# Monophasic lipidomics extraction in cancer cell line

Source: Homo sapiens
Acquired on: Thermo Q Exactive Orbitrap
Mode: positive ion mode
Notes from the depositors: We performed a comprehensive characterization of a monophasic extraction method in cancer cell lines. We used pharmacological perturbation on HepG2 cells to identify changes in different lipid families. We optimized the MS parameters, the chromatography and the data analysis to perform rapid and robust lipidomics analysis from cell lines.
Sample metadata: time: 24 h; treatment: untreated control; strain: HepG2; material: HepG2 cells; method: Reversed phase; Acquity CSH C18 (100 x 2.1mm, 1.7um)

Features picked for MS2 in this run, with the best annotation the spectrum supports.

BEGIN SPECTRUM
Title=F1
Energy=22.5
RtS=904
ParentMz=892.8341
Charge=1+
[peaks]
m/z=69.0700, I=4
m/z=71.0857, I=7 (C5H11+)
m/z=81.0700, I=8 (C6H9+)
m/z=83.0855, I=8 (C6H11+)
m/z=85.1012, I=6 (C6H13+)
m/z=95.0855, I=13 (C7H11+)
m/z=97.1012, I=7 (C7H13+)
m/z=109.1013, I=7 (C8H13+)
m/z=111.1166, I=5 (C8H15+)
m/z=123.1168, I=7 (C9H15+)
m/z=239.2362, I=5 (C16H31O+)
m/z=265.2517, I=7 (C18H33O+)
m/z=267.2670, I=4 (C18H35O+)
m/z=563.5000, I=5 (C36H67O4+)
m/z=565.5187, I=16 (C36H69O4+)
m/z=577.5195, I=43 (C37H69O4+)
m/z=579.5344, I=46 (C37H71O4+)
m/z=591.5347, I=100 (C38H71O4+)
m/z=593.5502, I=88 (C38H73O4+)
m/z=605.5498, I=52 (C39H73O4+)
m/z=607.5656, I=7 (C39H75O4+)
m/z=619.5658, I=81 (C40H75O4+)
END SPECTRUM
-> Level 3: TG 53:1 | C56H106O6 | [M+NH4]+.

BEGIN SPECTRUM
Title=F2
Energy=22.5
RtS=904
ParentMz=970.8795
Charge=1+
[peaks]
m/z=69.9087, I=7
m/z=75.1041, I=6
m/z=78.9061, I=6
m/z=89.8777, I=7
m/z=93.9560, I=6
m/z=95.0850, I=7 (C7H11+)
m/z=130.0266, I=6
m/z=191.0901, I=7
m/z=265.2528, I=9 (C18H33O+)
m/z=348.3704, I=7
m/z=603.5297, I=14
m/z=617.5578, I=10
m/z=643.5623, I=11 (C42H75O4+)
m/z=645.5894, I=11
m/z=657.5828, I=30 (C43H77O4+)
m/z=671.5949, I=100 (C44H79O4+)
m/z=673.6012, I=9
m/z=685.6089, I=12 (C45H81O4+)
m/z=831.3375, I=9
m/z=913.7654, I=9
m/z=965.6376, I=9
END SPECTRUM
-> Lipid: TG 59:4 (C62H112O6, [M+NH4]+).

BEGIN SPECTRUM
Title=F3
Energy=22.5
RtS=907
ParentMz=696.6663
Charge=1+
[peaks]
m/z=135.1165, I=3
m/z=147.1173, I=11 (C11H15+)
m/z=161.1330, I=9 (C12H17+)
m/z=243.2112, I=3
m/z=369.3512, I=100 (C27H45+)
END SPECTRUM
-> Level 3: CE 20:1 | C47H82O2 | [M+NH4]+.

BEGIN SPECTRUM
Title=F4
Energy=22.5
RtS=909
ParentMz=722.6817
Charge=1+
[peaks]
m/z=53.0359, I=3
m/z=74.0487, I=3
m/z=88.1121, I=4
m/z=147.1166, I=5 (C11H15+)
m/z=161.1317, I=7 (C12H17+)
m/z=253.2641, I=4
m/z=266.2683, I=4
m/z=273.2592, I=4
m/z=278.9553, I=4
m/z=369.3512, I=100 (C27H45+)
m/z=409.3971, I=4
m/z=427.1359, I=4
m/z=434.8263, I=5
END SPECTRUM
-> cholesteryl ester; CE 22:2; C49H84O2; [M+NH4]+. Double-bond position and branching are not determined.

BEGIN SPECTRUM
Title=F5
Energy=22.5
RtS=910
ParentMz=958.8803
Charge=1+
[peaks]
m/z=81.0698, I=4 (C6H9+)
m/z=83.0855, I=5 (C6H11+)
m/z=95.0855, I=6 (C7H11+)
m/z=97.1012, I=4
m/z=109.1012, I=4
m/z=265.2523, I=8 (C18H33O+)
m/z=575.5032, I=11 (C37H67O4+)
m/z=577.5191, I=6 (C37H69O4+)
m/z=603.5345, I=43 (C39H71O4+)
m/z=631.5659, I=41 (C41H75O4+)
m/z=659.5970, I=100 (C43H79O4+)
m/z=685.6126, I=5 (C45H81O4+)
m/z=687.6277, I=11 (C45H83O4+)
END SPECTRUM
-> triacylglycerol; TG 58:3; C61H112O6; [M+NH4]+.

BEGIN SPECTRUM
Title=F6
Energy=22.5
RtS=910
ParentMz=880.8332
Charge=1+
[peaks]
m/z=71.0853, I=3
m/z=95.0853, I=5 (C7H11+)
m/z=551.4997, I=4
m/z=579.5339, I=100 (C37H71O4+)
m/z=580.5373, I=4
m/z=593.5475, I=11 (C38H73O4+)
m/z=606.5447, I=4
m/z=607.5648, I=64 (C39H75O4+)
END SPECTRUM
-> Lipid: TG 52:0 (C55H106O6, [M+NH4]+).

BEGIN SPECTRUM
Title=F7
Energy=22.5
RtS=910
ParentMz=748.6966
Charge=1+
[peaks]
m/z=135.1162, I=3
m/z=147.1169, I=9 (C11H15+)
m/z=149.1325, I=3
m/z=161.1326, I=8 (C12H17+)
m/z=243.2112, I=4
m/z=369.3512, I=100 (C27H45+)
END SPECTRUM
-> Level 3: CE 24:3 | C51H86O2 | [M+NH4]+.

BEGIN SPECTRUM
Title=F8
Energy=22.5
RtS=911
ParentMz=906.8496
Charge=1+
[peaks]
m/z=71.0856, I=5 (C5H11+)
m/z=81.0699, I=5 (C6H9+)
m/z=83.0855, I=5 (C6H11+)
m/z=85.1012, I=4
m/z=95.0856, I=8 (C7H11+)
m/z=97.1012, I=5 (C7H13+)
m/z=109.1011, I=5 (C8H13+)
m/z=123.1168, I=4
m/z=239.2363, I=5 (C16H31O+)
m/z=265.2522, I=3
m/z=267.2679, I=3
m/z=551.5032, I=11 (C35H67O4+)
m/z=577.5188, I=19 (C37H69O4+)
m/z=579.5346, I=46 (C37H71O4+)
m/z=605.5502, I=100 (C39H73O4+)
m/z=607.5659, I=43 (C39H75O4+)
m/z=633.5814, I=63 (C41H77O4+)
END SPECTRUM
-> Level 3: TG 54:1 | C57H108O6 | [M+NH4]+.

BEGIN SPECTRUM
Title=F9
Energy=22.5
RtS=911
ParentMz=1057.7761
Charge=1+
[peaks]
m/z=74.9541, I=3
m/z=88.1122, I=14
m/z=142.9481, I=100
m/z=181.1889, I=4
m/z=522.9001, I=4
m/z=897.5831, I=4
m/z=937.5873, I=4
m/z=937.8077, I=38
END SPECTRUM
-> No annotation.

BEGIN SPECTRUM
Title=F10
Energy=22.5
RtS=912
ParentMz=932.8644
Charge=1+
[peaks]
m/z=81.0689, I=5 (C6H9+)
m/z=83.0845, I=5
m/z=95.0844, I=7
m/z=97.1000, I=5
m/z=109.1012, I=5 (C8H13+)
m/z=123.1168, I=3
m/z=265.2523, I=7 (C18H33O+)
m/z=293.2838, I=3
m/z=549.4879, I=6 (C35H65O4+)
m/z=577.5189, I=33 (C37H69O4+)
m/z=603.5345, I=20 (C39H71O4+)
m/z=605.5501, I=52 (C39H73O4+)
m/z=631.5659, I=36 (C41H75O4+)
m/z=633.5815, I=100 (C41H77O4+)
m/z=659.5969, I=32 (C43H79O4+)
m/z=661.6131, I=6 (C43H81O4+)
END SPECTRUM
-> Level 3: TG 56:2 | C59H110O6 | [M+NH4]+.

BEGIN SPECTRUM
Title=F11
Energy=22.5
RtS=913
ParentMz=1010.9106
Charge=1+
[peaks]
m/z=156.0256, I=14
m/z=265.2512, I=14 (C18H33O+)
m/z=313.7452, I=16
m/z=467.4030, I=14
m/z=485.1531, I=14
m/z=603.5334, I=61 (C39H71O4+)
m/z=608.3002, I=14
m/z=629.5566, I=15
m/z=629.6656, I=15
m/z=711.6266, I=100 (C47H83O4+)
m/z=978.2804, I=17
END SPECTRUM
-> triacylglycerol; TG 62:5; C65H116O6; [M+NH4]+.

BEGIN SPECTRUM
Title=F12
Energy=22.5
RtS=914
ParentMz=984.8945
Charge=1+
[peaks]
m/z=69.0701, I=3
m/z=81.0699, I=9 (C6H9+)
m/z=83.0856, I=8 (C6H11+)
m/z=95.0856, I=11 (C7H11+)
m/z=97.1012, I=4
m/z=109.1012, I=8 (C8H13+)
m/z=121.1006, I=7 (C9H13+)
m/z=575.5000, I=10 (C37H67O4+)
m/z=577.5201, I=22 (C37H69O4+)
m/z=601.5186, I=18 (C39H69O4+)
m/z=603.5362, I=27 (C39H71O4+)
m/z=605.5479, I=11 (C39H73O4+)
m/z=629.5490, I=12 (C41H73O4+)
m/z=631.5679, I=17 (C41H75O4+)
m/z=657.5784, I=25 (C43H77O4+)
m/z=659.5980, I=19 (C43H79O4+)
m/z=683.5956, I=4 (C45H79O4+)
m/z=685.6110, I=100 (C45H81O4+)
m/z=687.6252, I=26 (C45H83O4+)
m/z=711.6327, I=17 (C47H83O4+)
m/z=713.6420, I=10 (C47H85O4+)
END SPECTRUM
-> Lipid: TG 60:4 (C63H114O6, [M+NH4]+). Only the total of carbons and double bonds is known.

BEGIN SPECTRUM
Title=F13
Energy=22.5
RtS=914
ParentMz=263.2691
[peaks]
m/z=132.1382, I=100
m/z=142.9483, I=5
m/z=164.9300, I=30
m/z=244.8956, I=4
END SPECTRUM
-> Not annotated.

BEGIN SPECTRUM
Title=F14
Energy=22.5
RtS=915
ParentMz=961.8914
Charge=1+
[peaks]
m/z=88.1126, I=35 (C5H14N+)
m/z=102.1280, I=100 (C6H16N+)
m/z=102.8975, I=14
m/z=409.1627, I=17
m/z=475.6705, I=18
m/z=662.5988, I=18 (C41H78N2O4+•)
END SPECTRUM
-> Composition C60H117N2O6+; not identified further. This ion alone may not settle the call. Confidence 0.95.

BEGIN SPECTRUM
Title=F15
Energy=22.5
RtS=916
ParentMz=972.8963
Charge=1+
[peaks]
m/z=72.9890, I=9
m/z=81.0694, I=11 (C6H9+)
m/z=88.1121, I=56
m/z=103.0454, I=8
m/z=155.8303, I=10
m/z=206.1281, I=10
m/z=257.8794, I=11
m/z=326.1354, I=9
m/z=374.7608, I=13
m/z=499.6916, I=10
m/z=537.1715, I=11
m/z=589.5140, I=11
m/z=603.5285, I=37
m/z=673.6113, I=100 (C44H81O4+)
m/z=742.5912, I=10
END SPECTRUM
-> Composition C62H118NO6+; not identified further. Class: Glycerolipids. Confidence 0.98.

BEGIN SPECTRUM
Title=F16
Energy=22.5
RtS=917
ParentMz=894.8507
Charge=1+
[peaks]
m/z=79.9862, I=7
m/z=88.8702, I=7
m/z=240.8022, I=8
m/z=445.2253, I=8
m/z=474.3254, I=8
m/z=509.7023, I=9
m/z=579.5341, I=17 (C37H71O4+)
m/z=593.5511, I=100 (C38H73O4+)
m/z=607.5616, I=43
m/z=621.5809, I=36 (C40H77O4+)
m/z=756.1189, I=10
END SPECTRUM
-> Lipid: TG 53:0 (C56H108O6, [M+NH4]+).

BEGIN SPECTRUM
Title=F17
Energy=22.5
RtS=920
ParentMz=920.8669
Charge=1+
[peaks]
m/z=88.1120, I=66
m/z=95.0856, I=9 (C7H11+)
m/z=97.1016, I=8 (C7H13+)
m/z=109.1012, I=8 (C8H13+)
m/z=334.2677, I=7
m/z=407.7787, I=8
m/z=408.0892, I=7
m/z=577.5226, I=32
m/z=579.5289, I=9
m/z=591.5356, I=27 (C38H71O4+)
m/z=593.5484, I=32 (C38H73O4+)
m/z=605.5495, I=36 (C39H73O4+)
m/z=607.5651, I=33 (C39H75O4+)
m/z=619.5659, I=92 (C40H75O4+)
m/z=621.5787, I=100 (C40H77O4+)
m/z=633.5800, I=27 (C41H77O4+)
m/z=647.5975, I=83 (C42H79O4+)
m/z=649.5934, I=14
END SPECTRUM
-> Composition C58H114NO6+; not identified further. Class: Glycerolipids. Confidence 0.99.

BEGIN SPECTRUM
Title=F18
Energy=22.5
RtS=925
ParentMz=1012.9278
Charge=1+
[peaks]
m/z=88.0198, I=4
m/z=95.0858, I=6 (C7H11+)
m/z=218.0769, I=6
m/z=475.3716, I=5
m/z=603.5339, I=50 (C39H71O4+)
m/z=687.6230, I=7
m/z=713.6452, I=100 (C47H85O4+)
END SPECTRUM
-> triacylglycerol; TG 62:4; C65H118O6; [M+NH4]+. Sum composition; the individual chains are not resolved.

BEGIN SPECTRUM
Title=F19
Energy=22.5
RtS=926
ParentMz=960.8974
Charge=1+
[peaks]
m/z=69.0699, I=3
m/z=71.0849, I=4 (C5H11+)
m/z=81.0699, I=5 (C6H9+)
m/z=83.0855, I=5 (C6H11+)
m/z=95.0855, I=8 (C7H11+)
m/z=97.1012, I=5 (C7H13+)
m/z=109.1011, I=5 (C8H13+)
m/z=111.1166, I=3
m/z=123.1168, I=3
m/z=239.2366, I=5 (C16H31O+)
m/z=265.2521, I=5 (C18H33O+)
m/z=349.3461, I=7 (C24H45O+)
m/z=549.4877, I=7 (C35H65O4+)
m/z=577.5188, I=91 (C37H69O4+)
m/z=603.5352, I=5 (C39H71O4+)
m/z=605.5498, I=15 (C39H73O4+)
m/z=633.5811, I=11 (C41H77O4+)
m/z=659.5970, I=12 (C43H79O4+)
m/z=661.6126, I=100 (C43H81O4+)
m/z=687.6280, I=68 (C45H83O4+)
m/z=689.6442, I=5 (C45H85O4+)
END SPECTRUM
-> Level 3: TG 58:2 | C61H114O6 | [M+NH4]+.

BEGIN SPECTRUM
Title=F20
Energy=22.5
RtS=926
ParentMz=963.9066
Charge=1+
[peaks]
m/z=83.0859, I=12 (C6H11+)
m/z=102.1279, I=15 (C6H16N+)
m/z=148.1623, I=10
m/z=321.8879, I=10
m/z=325.1992, I=9 (C18H29O5+)
m/z=407.7863, I=10
m/z=409.8220, I=9
m/z=410.3735, I=9
m/z=578.5197, I=55
m/z=579.5256, I=76
m/z=580.5271, I=51 (C36H70NO4+)
m/z=589.0184, I=12
m/z=616.6836, I=9
m/z=633.6885, I=10 (C44H89O+)
m/z=661.6097, I=11
m/z=662.6097, I=62 (C42H80NO4+)
m/z=663.6176, I=100
m/z=664.6196, I=61
m/z=689.6298, I=45 (C44H83NO4+•)
m/z=690.6353, I=45 (C44H84NO4+)
m/z=774.6877, I=11
m/z=911.2177, I=11
END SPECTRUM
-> Composition C60H119N2O6+; not identified further. This ion alone may not settle the call. Confidence 0.94.
